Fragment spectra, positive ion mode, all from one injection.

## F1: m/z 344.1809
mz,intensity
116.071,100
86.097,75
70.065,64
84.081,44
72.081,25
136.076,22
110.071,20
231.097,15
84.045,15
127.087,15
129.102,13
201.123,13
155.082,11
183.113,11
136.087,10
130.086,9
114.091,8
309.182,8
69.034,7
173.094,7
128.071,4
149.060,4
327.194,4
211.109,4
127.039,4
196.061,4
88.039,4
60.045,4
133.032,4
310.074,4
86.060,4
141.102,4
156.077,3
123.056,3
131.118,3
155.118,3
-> Likely formula C15H25N3O6 ([M+H]+, ion C15H26N3O6+). tR 0.9 min.
Structure candidates for C15H25N3O6 [M+H]+, most likely first: Asp-Ile-Pro, CCC(C)C(NC(=O)C(N)CC(=O)O)C(=O)N1CCCC1C(=O)O: 0.06 | Asp-Leu-Pro, CC(C)CC(NC(=O)C(N)CC(=O)O)C(=O)N1CCCC1C(=O)O: 0.04 | something else: 0.90
Peak assignments: 231.097 C9H15N2O5+ (C6H11NO lost) | 211.109 C10H15N2O3+ (C5H11NO3 lost) | 201.123 C9H17N2O3+ (C6H9NO3 lost) | 183.113 C9H15N2O2+ (C6H11NO4 lost) | 155.082 C7H11N2O2+ (C8H15NO4 lost) | 149.060 C9H9O2+ (C6H17N3O4 lost) | 136.087 C7H10N3+ | 136.076 C8H10NO+ | 130.086 C6H12NO2+ | 129.102 C6H13N2O+ | 128.071 C6H10NO2+ | 127.087 C6H11N2O+ | 116.071 C5H10NO2+ | 114.091 C6H12NO+ | 110.071 C5H8N3+ | 86.097 C5H12N+ | 84.081 C5H10N+ | 84.045 C4H6NO+ | 72.081 C4H10N+ | 70.065 C4H8N+ | 69.034 C4H5O+

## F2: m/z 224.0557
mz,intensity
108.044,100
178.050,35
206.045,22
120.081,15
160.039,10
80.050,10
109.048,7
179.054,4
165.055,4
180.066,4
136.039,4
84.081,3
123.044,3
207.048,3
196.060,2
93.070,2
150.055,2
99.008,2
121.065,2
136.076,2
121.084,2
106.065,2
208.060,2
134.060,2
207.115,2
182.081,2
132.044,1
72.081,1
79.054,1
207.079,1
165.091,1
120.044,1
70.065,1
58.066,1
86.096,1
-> Likely formula C10H9NO5 ([M+H]+, ion C10H10NO5+). tR 0.7 min.
Structure candidates for C10H9NO5 [M+H]+, most likely first: O=Cc1ccc2n1C(CC(=O)O)C(=O)OC2 (in silico): 0.09 | O=C1C=CC(=NC(CC(=O)O)C(=O)O)C=C1 (in silico): 0.04 | something else: 0.87
Peak assignments: 206.045 C10H8NO4+ (H2O lost) | 178.050 C9H8NO3+ (CH2O2 lost) | 160.039 C9H6NO2+ (CH2O2 + H2O lost) | 108.044 C6H6NO+ (C4H4O4 lost) | 80.050 C5H6N+ (C5H4O5 lost)

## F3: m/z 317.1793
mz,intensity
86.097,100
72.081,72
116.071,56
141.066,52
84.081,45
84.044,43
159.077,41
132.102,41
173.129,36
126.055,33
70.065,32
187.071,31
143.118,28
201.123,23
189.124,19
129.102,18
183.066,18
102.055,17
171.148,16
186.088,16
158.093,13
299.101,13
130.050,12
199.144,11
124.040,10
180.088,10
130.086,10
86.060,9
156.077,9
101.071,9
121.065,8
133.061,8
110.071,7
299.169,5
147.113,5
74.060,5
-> Likely formula C13H24N4O5 ([M+H]+, ion C13H25N4O5+). tR 0.8 min.
Structure candidates for C13H24N4O5 [M+H]+, most likely first: Gln-Gly-Leu, CC(C)CC(NC(=O)CNC(=O)C(N)CCC(N)=O)C(=O)O: 0.05 | Gln-Gly-Ile, CCC(C)C(NC(=O)CNC(=O)C(N)CCC(N)=O)C(=O)O: 0.05 | something else: 0.90
Peak assignments: 201.123 C9H17N2O3+ (C4H8N2O2 lost) | 199.144 C10H19N2O2+ (C3H6N2O3 lost) | 189.124 C8H17N2O3+ (C5H8N2O2 lost) | 187.071 C7H11N2O4+ (C6H14N2O lost) | 186.088 C7H12N3O3+ (C6H13NO2 lost) | 183.066 C9H11O4+ (C4H14N4O lost) | 173.129 C8H17N2O2+ (C5H8N2O3 lost) | 171.148 C9H19N2O+ (C4H6N2O4 lost) | 159.077 C6H11N2O3+ (C7H14N2O2 lost) | 158.093 C6H12N3O2+ (C7H13NO3 lost) | 156.077 C6H10N3O2+ (C7H15NO3 lost) | 147.113 C6H15N2O2+ (C7H10N2O3 lost) | 143.118 C7H15N2O+ (C6H10N2O4 lost) | 141.066 C6H9N2O2+ (C7H16N2O3 lost) | 133.061 C4H9N2O3+ (C9H16N2O2 lost) | 132.102 C6H14NO2+ (C7H11N3O3 lost) | 130.086 C6H12NO2+ (C7H13N3O3 lost) | 130.050 C5H8NO3+ (C8H17N3O2 lost) | 129.102 C6H13N2O+ (C7H12N2O4 lost) | 126.055 C6H8NO2+ (C7H17N3O3 lost) | 124.040 C6H6NO2+ (C7H19N3O3 lost) | 121.065 C8H9O+ (C5H16N4O4 lost) | 116.071 C5H10NO2+ | 110.071 C5H8N3+ | 102.055 C4H8NO2+ | 101.071 C4H9N2O+ | 86.097 C5H12N+ | 86.060 C4H8NO+ | 84.081 C5H10N+ | 84.044 C4H6NO+ | 74.060 C3H8NO+ | 72.081 C4H10N+ | 70.065 C4H8N+

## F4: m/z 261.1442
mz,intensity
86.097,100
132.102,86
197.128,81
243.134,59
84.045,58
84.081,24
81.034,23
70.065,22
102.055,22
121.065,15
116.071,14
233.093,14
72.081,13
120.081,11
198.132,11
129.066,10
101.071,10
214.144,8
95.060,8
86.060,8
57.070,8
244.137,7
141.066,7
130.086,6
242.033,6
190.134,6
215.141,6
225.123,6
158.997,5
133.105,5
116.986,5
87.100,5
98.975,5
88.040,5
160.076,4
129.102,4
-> Likely formula C11H20N2O5 ([M+H]+, ion C11H21N2O5+). tR 0.8 min.
Structure candidates for C11H20N2O5 [M+H]+, most likely first: Glu-Leu, CC(C)CC(NC(=O)C(N)CCC(=O)O)C(=O)O: 0.19 | glutamylisoleucine, CCC(C)C(NC(=O)C(N)CCC(=O)O)C(=O)O: 0.10 | something else: 0.71
Peak assignments: 243.134 C11H19N2O4+ (H2O lost) | 225.123 C11H17N2O3+ (2 H2O lost) | 197.128 C10H17N2O2+ (CH2O2 + H2O lost) | 160.076 C10H10NO+ (CH11NO4 lost) | 141.066 C6H9N2O2+ (C5H12O3 lost) | 132.102 C6H14NO2+ (C5H7NO3 lost) | 130.086 C6H12NO2+ (C5H9NO3 lost) | 129.102 C6H13N2O+ (C5H8O4 lost) | 129.066 C5H9N2O2+ (C6H12O3 lost) | 121.065 C8H9O+ (C3H12N2O4 lost) | 120.081 C8H10N+ (C3H11NO5 lost) | 116.071 C5H10NO2+ (C6H11NO3 lost) | 102.055 C4H8NO2+ (C7H13NO3 lost) | 101.071 C4H9N2O+ (C7H12O4 lost) | 95.060 C5H7N2+ (C6H14O5 lost) | 88.040 C3H6NO2+ (C8H15NO3 lost) | 86.097 C5H12N+ (C6H9NO5 lost) | 86.060 C4H8NO+ (C7H13NO4 lost) | 84.081 C5H10N+ (C6H11NO5 lost) | 84.045 C4H6NO+ (C7H15NO4 lost) | 81.034 C5H5O+ (C6H16N2O4 lost) | 72.081 C4H10N+ (C7H11NO5 lost) | 70.065 C4H8N+ (C7H13NO5 lost) | 57.070 C4H9+

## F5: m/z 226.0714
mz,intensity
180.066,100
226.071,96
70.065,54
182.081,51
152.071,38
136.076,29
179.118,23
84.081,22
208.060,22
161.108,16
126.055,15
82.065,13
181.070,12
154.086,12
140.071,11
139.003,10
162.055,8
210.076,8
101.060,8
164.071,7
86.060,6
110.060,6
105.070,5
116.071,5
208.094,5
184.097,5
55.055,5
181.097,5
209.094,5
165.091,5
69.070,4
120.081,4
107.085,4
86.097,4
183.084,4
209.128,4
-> Likely formula C10H11NO5 ([M+H]+, ion C10H12NO5+). tR 0.8 min.
Peak assignments: 226.071 precursor | 208.060 C10H10NO4+ (H2O lost) | 182.081 C9H12NO3+ (CO2 lost) | 180.066 C9H10NO3+ (CH2O2 lost) | 164.071 C9H10NO2+ (CH2O3 lost) | 162.055 C9H8NO2+ (CH2O2 + H2O lost) | 154.086 C8H12NO2+ (C2O3 lost) | 152.071 C8H10NO2+ (C2H2O3 lost) | 140.071 C7H10NO2+ (C3H2O3 lost) | 136.076 C8H10NO+ (C2H2O4 lost) | 126.055 C6H8NO2+ (C4H4O3 lost) | 120.081 C8H10N+ (C2H2O5 lost) | 110.060 C6H8NO+ (C4H4O4 lost) | 107.085 C8H11+ (C2HNO5 lost) | 105.070 C8H9+ (C2H3NO5 lost) | 101.060 C5H9O2+ (C5H3NO3 lost) | 86.060 C4H8NO+ (C6H4O4 lost) | 82.065 C5H8N+ (C5H4O5 lost) | 70.065 C4H8N+ (C6H4O5 lost) | 69.070 C5H9+ (C5H3NO5 lost) | 55.055 C4H7+ (C6H5NO5 lost)

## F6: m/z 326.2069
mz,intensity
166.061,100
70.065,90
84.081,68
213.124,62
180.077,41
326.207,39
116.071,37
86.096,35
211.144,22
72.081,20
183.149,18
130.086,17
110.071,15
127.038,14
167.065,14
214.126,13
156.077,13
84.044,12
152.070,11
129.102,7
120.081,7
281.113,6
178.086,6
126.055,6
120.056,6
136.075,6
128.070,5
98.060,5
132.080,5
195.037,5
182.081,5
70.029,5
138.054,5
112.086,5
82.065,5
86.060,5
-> Likely formula C16H27N3O4 ([M+H]+, ion C16H28N3O4+). Likely class: Polypeptides. tR 0.9 min.
Structure candidates for C16H27N3O4 [M+H]+, most likely first: Ile-Pro-Pro, CCC(C)C(N)C(=O)N1CCCC1C(=O)N1CCCC1C(=O)O: 0.16 | Leu-Pro-Pro, CC(C)CC(N)C(=O)N1CCCC1C(=O)N1CCCC1C(=O)O: 0.14 | something else: 0.70
Peak assignments: 326.207 precursor | 213.124 C10H17N2O3+ (C6H11NO lost) | 211.144 C11H19N2O2+ (C5H9NO2 lost) | 183.149 C10H19N2O+ (C6H9NO3 lost) | 180.077 C8H10N3O2+ (C8H18O2 lost) | 178.086 C10H12NO2+ (C6H16N2O2 lost) | 166.061 C7H8N3O2+ (C9H20O2 lost) | 156.077 C6H10N3O2+ (C10H18O2 lost) | 152.070 C8H10NO2+ (C8H18N2O2 lost) | 138.054 C7H8NO2+ (C9H20N2O2 lost) | 136.075 C8H10NO+ (C8H18N2O3 lost) | 132.080 C9H10N+ (C7H18N2O4 lost) | 130.086 C6H12NO2+ (C10H16N2O2 lost) | 129.102 C6H13N2O+ (C10H15NO3 lost) | 128.070 C6H10NO2+ (C10H18N2O2 lost) | 127.038 C6H7O3+ (C10H21N3O lost) | 126.055 C6H8NO2+ | 120.081 C8H10N+ | 120.056 C6H6N3+ | 116.071 C5H10NO2+ | 112.086 C5H10N3+ | 110.071 C5H8N3+ | 98.060 C5H8NO+ | 86.096 C5H12N+ | 86.060 C4H8NO+ | 84.081 C5H10N+ | 84.044 C4H6NO+ | 82.065 C5H8N+ | 72.081 C4H10N+ | 70.065 C4H8N+ | 70.029 C3H4NO+

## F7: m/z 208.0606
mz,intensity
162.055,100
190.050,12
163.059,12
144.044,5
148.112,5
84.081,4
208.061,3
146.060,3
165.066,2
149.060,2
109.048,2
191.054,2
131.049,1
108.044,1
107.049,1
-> Composition C10H10NO4+; not identified further. tR 0.7 min.
Peak assignments: 208.061 precursor | 190.050 C10H8NO3+ (H2O lost) | 162.055 C9H8NO2+ (CH2O2 lost) | 144.044 C9H6NO+ (CH2O2 + H2O lost)

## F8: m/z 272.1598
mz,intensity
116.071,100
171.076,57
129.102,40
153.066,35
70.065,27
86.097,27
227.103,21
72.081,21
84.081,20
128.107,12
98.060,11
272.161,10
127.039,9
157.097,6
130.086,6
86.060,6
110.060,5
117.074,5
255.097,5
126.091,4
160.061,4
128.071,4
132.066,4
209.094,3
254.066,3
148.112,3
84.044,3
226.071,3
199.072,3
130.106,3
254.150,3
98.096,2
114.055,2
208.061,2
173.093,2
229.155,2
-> Likely formula C12H21N3O4 ([M+H]+, ion C12H22N3O4+). tR 0.7 min.
Structure candidates for C12H21N3O4 [M+H]+, most likely first: Gly-Val-Pro, CC(C)C(NC(=O)CN)C(=O)N1CCCC1C(=O)O: 0.13 | CCC(C)C(NC(N)=O)C(=O)N1CCCC1C(=O)O (in silico): 0.04 | something else: 0.83
Peak assignments: 272.161 precursor | 227.103 C10H15N2O4+ (C2H7N lost) | 171.076 C7H11N2O3+ (C5H11NO lost) | 160.061 C6H10NO4+ (C6H12N2 lost) | 157.097 C7H13N2O2+ (C5H9NO2 lost) | 153.066 C7H9N2O2+ (C5H13NO2 lost) | 130.086 C6H12NO2+ (C6H10N2O2 lost) | 129.102 C6H13N2O+ (C6H9NO3 lost) | 128.107 C7H14NO+ (C5H8N2O3 lost) | 127.039 C6H7O3+ (C6H15N3O lost) | 126.091 C7H12NO+ (C5H10N2O3 lost) | 116.071 C5H10NO2+ (C7H12N2O2 lost) | 110.060 C6H8NO+ (C6H14N2O3 lost) | 98.060 C5H8NO+ (C7H14N2O3 lost) | 86.097 C5H12N+ (C7H10N2O4 lost) | 86.060 C4H8NO+ (C8H14N2O3 lost) | 84.081 C5H10N+ (C7H12N2O4 lost) | 72.081 C4H10N+ | 70.065 C4H8N+

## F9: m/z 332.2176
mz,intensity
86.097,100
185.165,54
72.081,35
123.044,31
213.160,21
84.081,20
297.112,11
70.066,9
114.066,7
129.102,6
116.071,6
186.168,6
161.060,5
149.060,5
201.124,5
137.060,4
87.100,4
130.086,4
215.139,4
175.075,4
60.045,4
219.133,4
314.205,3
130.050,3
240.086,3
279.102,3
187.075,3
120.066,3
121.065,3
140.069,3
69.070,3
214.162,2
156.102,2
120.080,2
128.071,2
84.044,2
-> Likely formula C15H29N3O5 ([M+H]+, ion C15H30N3O5+). tR 0.8 min.
Structure candidates for C15H29N3O5 [M+H]+, most likely first: Leu-Val-Thr, CC(C)CC(N)C(=O)NC(C(=O)NC(C(=O)O)C(C)O)C(C)C: 0.09 | Ile-Val-Thr, CCC(C)C(N)C(=O)NC(C(=O)NC(C(=O)O)C(C)O)C(C)C: 0.03 | something else: 0.88
Peak assignments: 213.160 C11H21N2O2+ (C4H9NO3 lost) | 201.124 C9H17N2O3+ (C6H13NO2 lost) | 185.165 C10H21N2O+ (C5H9NO4 lost) | 161.060 C10H9O2+ (C5H21N3O3 lost) | 149.060 C9H9O2+ (C6H21N3O3 lost) | 137.060 C8H9O2+ (C7H21N3O3 lost) | 130.086 C6H12NO2+ | 129.102 C6H13N2O+ | 123.044 C7H7O2+ | 116.071 C5H10NO2+ | 114.066 C4H8N3O+ | 86.097 C5H12N+ | 84.081 C5H10N+ | 72.081 C4H10N+ | 70.066 C4H8N+

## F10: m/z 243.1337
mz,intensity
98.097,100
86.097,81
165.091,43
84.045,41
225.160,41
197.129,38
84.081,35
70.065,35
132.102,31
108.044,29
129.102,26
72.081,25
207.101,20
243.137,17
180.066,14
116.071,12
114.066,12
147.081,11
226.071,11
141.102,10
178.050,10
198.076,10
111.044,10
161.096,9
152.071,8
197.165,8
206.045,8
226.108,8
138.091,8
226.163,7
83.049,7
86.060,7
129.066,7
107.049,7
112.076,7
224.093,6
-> Ion formula probably C11H19N2O4+. tR 0.7 min.
Peak assignments: 226.108 C11H16NO4+ (NH3 lost) | 198.076 C9H12NO4+ (C2H7N lost) | 197.129 C10H17N2O2+ (CH2O2 lost) | 180.066 C9H10NO3+ (C2H9NO lost) | 165.091 C10H13O2+ (CH6N2O2 lost) | 152.071 C8H10NO2+ (C3H9NO2 lost) | 147.081 C10H11O+ (CH8N2O3 lost) | 141.102 C7H13N2O+ (C4H6O3 lost) | 138.091 C8H12NO+ (C3H7NO3 lost) | 132.102 C6H14NO2+ (C5H5NO2 lost) | 129.102 C6H13N2O+ (C5H6O3 lost) | 129.066 C5H9N2O2+ (C6H10O2 lost) | 116.071 C5H10NO2+ (C6H9NO2 lost) | 112.076 C6H10NO+ (C5H9NO3 lost) | 111.044 C6H7O2+ (C5H12N2O2 lost) | 108.044 C6H6NO+ (C5H13NO3 lost) | 107.049 C7H7O+ (C4H12N2O3 lost) | 98.097 C6H12N+ (C5H7NO4 lost) | 86.097 C5H12N+ (C6H7NO4 lost) | 86.060 C4H8NO+ (C7H11NO3 lost) | 84.081 C5H10N+ (C6H9NO4 lost) | 84.045 C4H6NO+ (C7H13NO3 lost) | 83.049 C5H7O+ (C6H12N2O3 lost) | 72.081 C4H10N+ (C7H9NO4 lost) | 70.065 C4H8N+ (C7H11NO4 lost)

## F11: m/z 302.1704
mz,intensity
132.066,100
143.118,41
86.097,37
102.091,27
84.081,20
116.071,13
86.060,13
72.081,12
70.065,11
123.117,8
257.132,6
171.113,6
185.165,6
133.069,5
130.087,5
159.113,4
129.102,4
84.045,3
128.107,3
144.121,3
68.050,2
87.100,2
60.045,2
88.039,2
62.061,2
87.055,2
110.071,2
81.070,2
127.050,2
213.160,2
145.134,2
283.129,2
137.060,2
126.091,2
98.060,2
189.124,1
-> Likely formula C13H23N3O5 ([M+H]+, ion C13H24N3O5+). tR 0.7 min.
Structure candidates for C13H23N3O5 [M+H]+, most likely first: CC(C)CC(NC(=O)CN)C(=O)N1CC(O)CC1C(=O)O: 0.27 | CCC(C)C(NC(=O)CN)C(=O)N1CC(O)CC1C(=O)O (in silico): 0.06 | something else: 0.67
Peak assignments: 185.165 C10H21N2O+ (C3H3NO4 lost) | 171.113 C8H15N2O2+ (C5H9NO3 lost) | 159.113 C7H15N2O2+ (C6H9NO3 lost) | 143.118 C7H15N2O+ (C6H9NO4 lost) | 132.066 C5H10NO3+ (C8H14N2O2 lost) | 130.087 C6H12NO2+ (C7H12N2O3 lost) | 129.102 C6H13N2O+ (C7H11NO4 lost) | 123.117 C9H15+ (C4H9N3O5 lost) | 116.071 C5H10NO2+ (C8H14N2O3 lost) | 102.091 C5H12NO+ | 86.097 C5H12N+ | 86.060 C4H8NO+ | 84.081 C5H10N+ | 72.081 C4H10N+ | 70.065 C4H8N+

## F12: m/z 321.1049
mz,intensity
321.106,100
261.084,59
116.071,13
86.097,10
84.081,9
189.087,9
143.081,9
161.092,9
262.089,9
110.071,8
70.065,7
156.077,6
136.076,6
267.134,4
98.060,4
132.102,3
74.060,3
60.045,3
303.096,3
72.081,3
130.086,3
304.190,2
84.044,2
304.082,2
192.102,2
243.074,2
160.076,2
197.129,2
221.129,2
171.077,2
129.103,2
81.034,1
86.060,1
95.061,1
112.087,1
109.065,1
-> Composition C13H18N2NaO6+; not identified further. This ion alone may not settle the call. tR 0.8 min.
Peak assignments: 321.106 precursor | 303.096 C13H16N2NaO5+ (H2O lost) | 261.084 C11H14N2NaO4+ (C2H4O2 lost) | 189.087 C7H13N2O4+ (C6H5NaO2 lost) | 161.092 C6H13N2O3+ (C7H5NaO3 lost) | 143.081 C6H11N2O2+ (C7H7NaO4 lost) | 136.076 C8H10NO+ (C5H8NNaO5 lost) | 132.102 C6H14NO2+ (C7H4NNaO4 lost) | 130.086 C6H12NO2+ (C7H6NNaO4 lost) | 116.071 C5H10NO2+ | 98.060 C5H8NO+ | 86.097 C5H12N+ | 84.081 C5H10N+ | 84.044 C4H6NO+ | 74.060 C3H8NO+ | 72.081 C4H10N+ | 70.065 C4H8N+ | 60.045 C2H6NO+

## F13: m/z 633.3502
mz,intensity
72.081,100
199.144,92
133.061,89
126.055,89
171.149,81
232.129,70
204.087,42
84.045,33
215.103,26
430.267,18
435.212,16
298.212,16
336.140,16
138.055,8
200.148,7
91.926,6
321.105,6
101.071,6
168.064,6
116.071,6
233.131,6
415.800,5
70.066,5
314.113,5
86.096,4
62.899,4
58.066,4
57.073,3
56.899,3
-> Likely formula C27H48N6O11 ([M+H]+, ion C27H49N6O11+). tR 0.8 min.
Structure candidates for C27H48N6O11 [M+H]+, most likely first: CC(=O)NC1C(NC(=O)CC(NC(=O)C(NC(=O)C(NC(=O)C(N)C(C)C)C(C)C)C(C)C)C(=O)O)OC(CO)C(O)C1O (in silico): 0.19 | something else: 0.81
Peak assignments: 435.212 C19H33NO10+• | 430.267 C19H36N5O6+ | 314.113 C16H16N3O4+ | 298.212 C15H28N3O3+ | 232.129 C9H18N3O4+ | 204.087 C8H14NO5+ | 199.144 C10H19N2O2+ | 171.149 C9H19N2O+ | 138.055 C7H8NO2+ | 133.061 C4H9N2O3+ | 126.055 C6H8NO2+ | 116.071 C5H10NO2+ | 101.071 C4H9N2O+ | 86.096 C5H12N+ | 84.045 C4H6NO+ | 72.081 C4H10N+ | 70.066 C4H8N+

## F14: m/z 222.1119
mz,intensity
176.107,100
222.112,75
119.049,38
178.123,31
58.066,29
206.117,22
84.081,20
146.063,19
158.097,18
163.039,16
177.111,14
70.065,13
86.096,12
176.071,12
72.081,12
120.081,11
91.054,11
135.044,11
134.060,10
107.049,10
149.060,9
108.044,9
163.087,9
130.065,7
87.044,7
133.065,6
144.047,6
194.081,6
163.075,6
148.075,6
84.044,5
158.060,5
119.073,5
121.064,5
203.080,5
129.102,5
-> Likely formula C12H15NO3 ([M+H]+, ion C12H16NO3+). tR 0.8 min.
Peak assignments: 222.112 precursor | 194.081 C10H12NO3+ (C2H4 lost) | 178.123 C11H16NO+ (CO2 lost) | 176.107 C11H14NO+ (CH2O2 lost) | 176.071 C10H10NO2+ (C2H6O lost) | 163.075 C10H11O2+ (C2H5NO lost) | 163.039 C9H7O3+ (C3H9N lost) | 158.097 C11H12N+ (CH2O2 + H2O lost) | 158.060 C10H8NO+ (C2H8O2 lost) | 149.060 C9H9O2+ (C3H7NO lost) | 148.075 C9H10NO+ (C3H6O2 lost) | 135.044 C8H7O2+ (C4H9NO lost) | 134.060 C8H8NO+ (C4H8O2 lost) | 133.065 C9H9O+ (C3H7NO2 lost) | 130.065 C9H8N+ (C3H8O3 lost) | 121.064 C8H9O+ (C4H7NO2 lost) | 120.081 C8H10N+ (C4H6O3 lost) | 119.049 C8H7O+ (C4H9NO2 lost) | 108.044 C6H6NO+ (C6H10O2 lost) | 107.049 C7H7O+ (C5H9NO2 lost) | 91.054 C7H7+ (C5H9NO3 lost) | 87.044 C4H7O2+ (C8H9NO lost) | 86.096 C5H12N+ (C7H4O3 lost) | 84.081 C5H10N+ (C7H6O3 lost) | 84.044 C4H6NO+ (C8H10O2 lost) | 72.081 C4H10N+ (C8H6O3 lost) | 70.065 C4H8N+ (C8H8O3 lost) | 58.066 C3H8N+ (C9H8O3 lost)

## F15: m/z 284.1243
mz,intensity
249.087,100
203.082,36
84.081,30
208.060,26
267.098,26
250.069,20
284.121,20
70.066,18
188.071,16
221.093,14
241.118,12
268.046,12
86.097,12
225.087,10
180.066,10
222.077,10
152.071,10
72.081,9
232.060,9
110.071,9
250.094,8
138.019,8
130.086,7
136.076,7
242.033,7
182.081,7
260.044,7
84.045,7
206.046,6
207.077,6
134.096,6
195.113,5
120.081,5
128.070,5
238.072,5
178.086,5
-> Composition C12H18N3O5+; not identified further. tR 0.8 min.
Peak assignments: 267.098 C12H15N2O5+ (NH3 lost) | 249.087 C12H13N2O4+ (H2O + NH3 lost) | 241.118 C11H17N2O4+ (HNCO lost) | 238.072 C11H12NO5+ (CH6N2 lost) | 225.087 C10H13N2O4+ (C2H5NO lost) | 222.077 C11H12NO4+ (CH6N2O lost) | 221.093 C11H13N2O3+ (CH5NO2 lost) | 208.060 C10H10NO4+ (C2H8N2O lost) | 207.077 C10H11N2O3+ (C2H7NO2 lost) | 206.046 C10H8NO4+ (C2H10N2O lost) | 203.082 C11H11N2O2+ (CH7NO3 lost) | 195.113 C10H15N2O2+ (C2H3NO3 lost) | 188.071 C11H10NO2+ (CH8N2O3 lost) | 182.081 C9H12NO3+ (C3H6N2O2 lost) | 180.066 C9H10NO3+ (C3H8N2O2 lost) | 178.086 C10H12NO2+ (C2H6N2O3 lost) | 152.071 C8H10NO2+ (C4H8N2O3 lost) | 138.019 C6H4NO3+ (C6H14N2O2 lost) | 136.076 C8H10NO+ (C4H8N2O4 lost) | 134.096 C9H12N+ (C3H6N2O5 lost) | 130.086 C6H12NO2+ (C6H6N2O3 lost) | 128.070 C6H10NO2+ (C6H8N2O3 lost) | 120.081 C8H10N+ (C4H8N2O5 lost) | 110.071 C5H8N3+ (C7H10O5 lost) | 86.097 C5H12N+ (C7H6N2O5 lost) | 84.081 C5H10N+ | 84.045 C4H6NO+ | 72.081 C4H10N+ | 70.066 C4H8N+

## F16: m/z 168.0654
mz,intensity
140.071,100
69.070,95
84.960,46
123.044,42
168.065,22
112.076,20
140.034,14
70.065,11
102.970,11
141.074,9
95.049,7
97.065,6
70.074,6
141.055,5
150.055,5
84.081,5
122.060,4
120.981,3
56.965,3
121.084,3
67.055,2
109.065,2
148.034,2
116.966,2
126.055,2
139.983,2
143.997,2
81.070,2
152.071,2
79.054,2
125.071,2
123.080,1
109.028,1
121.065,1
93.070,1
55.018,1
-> Composition C8H10NO3+; not identified further. tR 0.8 min.
Peak assignments: 168.065 precursor | 150.055 C8H8NO2+ (H2O lost) | 141.055 C7H9O3+ (HCN lost) | 140.071 C7H10NO2+ (CO lost) | 140.034 C6H6NO3+ (C2H4 lost) | 123.044 C7H7O2+ (CH3NO lost) | 112.076 C6H10NO+ (C2O2 lost) | 97.065 C6H9O+ (C2HNO2 lost) | 95.049 C6H7O+ (C2H3NO2 lost) | 84.081 C5H10N+ (C3O3 lost) | 70.065 C4H8N+ (C4H2O3 lost) | 69.070 C5H9+ (C3HNO3 lost)

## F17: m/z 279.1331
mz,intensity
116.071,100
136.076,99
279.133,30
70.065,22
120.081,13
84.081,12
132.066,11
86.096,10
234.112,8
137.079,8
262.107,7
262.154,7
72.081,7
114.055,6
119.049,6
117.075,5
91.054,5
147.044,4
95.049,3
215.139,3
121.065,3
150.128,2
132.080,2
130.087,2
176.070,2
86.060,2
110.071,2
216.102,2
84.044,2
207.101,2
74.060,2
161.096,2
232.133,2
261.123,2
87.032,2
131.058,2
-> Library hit: tyrosyl-proline; C14H18N2O4; [M+H]+; NC(Cc1ccc(O)cc1)C(=O)N1CCCC1C(=O)O. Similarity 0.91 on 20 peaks. tR 0.7 min.
Peak assignments: 279.133 precursor | 262.107 C14H16NO4+ (NH3 lost) | 234.112 C13H16NO3+ (CH3NO lost) | 216.102 C13H14NO2+ (CH5NO2 lost) | 176.070 C10H10NO2+ (C4H9NO2 lost) | 147.044 C9H7O2+ (C5H12N2O2 lost) | 136.076 C8H10NO+ tyrosine immonium | 132.080 C9H10N+ (C5H9NO4 lost) | 132.066 C5H10NO3+ (C9H9NO lost) | 121.065 C8H9O+ (C6H10N2O3 lost) | 120.081 C8H10N+ phenylalanine immonium | 119.049 C8H7O+ (C6H12N2O3 lost) | 116.071 C5H10NO2+ (C9H9NO2 lost) | 114.055 C5H8NO2+ (C9H11NO2 lost) | 91.054 C7H7+ benzyl/tropylium | 86.096 C5H12N+ (C9H7NO4 lost) | 84.081 C5H10N+ (C9H9NO4 lost) | 72.081 C4H10N+ | 70.065 C4H8N+ pyrrolinium (proline/pyrrolidine immonium)

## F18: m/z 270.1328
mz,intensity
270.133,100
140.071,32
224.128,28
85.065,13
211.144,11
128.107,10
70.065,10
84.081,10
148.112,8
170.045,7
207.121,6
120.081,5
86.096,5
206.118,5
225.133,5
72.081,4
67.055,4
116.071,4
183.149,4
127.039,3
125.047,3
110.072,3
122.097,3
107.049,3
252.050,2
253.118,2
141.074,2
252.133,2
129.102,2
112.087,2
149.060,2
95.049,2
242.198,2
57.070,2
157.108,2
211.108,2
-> Composition C13H20NO5+; not identified further. This ion alone may not settle the call. tR 0.7 min.
Peak assignments: 270.133 precursor | 224.128 C12H18NO3+ (CH2O2 lost) | 206.118 C12H16NO2+ (CH2O2 + H2O lost) | 170.045 C7H8NO4+ (C6H12O lost) | 149.060 C9H9O2+ (C4H11NO3 lost) | 148.112 C10H14N+ (C3H6O5 lost) | 140.071 C7H10NO2+ (C6H10O3 lost) | 128.107 C7H14NO+ (C6H6O4 lost) | 127.039 C6H7O3+ (C7H13NO2 lost) | 122.097 C8H12N+ (C5H8O5 lost) | 120.081 C8H10N+ (C5H10O5 lost) | 116.071 C5H10NO2+ (C8H10O3 lost) | 107.049 C7H7O+ (C6H13NO4 lost) | 95.049 C6H7O+ (C7H13NO4 lost) | 86.096 C5H12N+ (C8H8O5 lost) | 85.065 C5H9O+ (C8H11NO4 lost) | 84.081 C5H10N+ (C8H10O5 lost) | 72.081 C4H10N+ (C9H10O5 lost) | 70.065 C4H8N+ | 67.055 C5H7+ | 57.070 C4H9+

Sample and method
Source: Mus musculus
Mass spectrometer: Q Exactive
Preparation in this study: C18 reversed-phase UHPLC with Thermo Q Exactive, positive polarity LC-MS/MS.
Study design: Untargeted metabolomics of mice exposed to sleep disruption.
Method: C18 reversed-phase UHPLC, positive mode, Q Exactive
Strain: C57BL/6N
Treatment: sleep disruption (group not specified)
Study: ONR MouseStudy
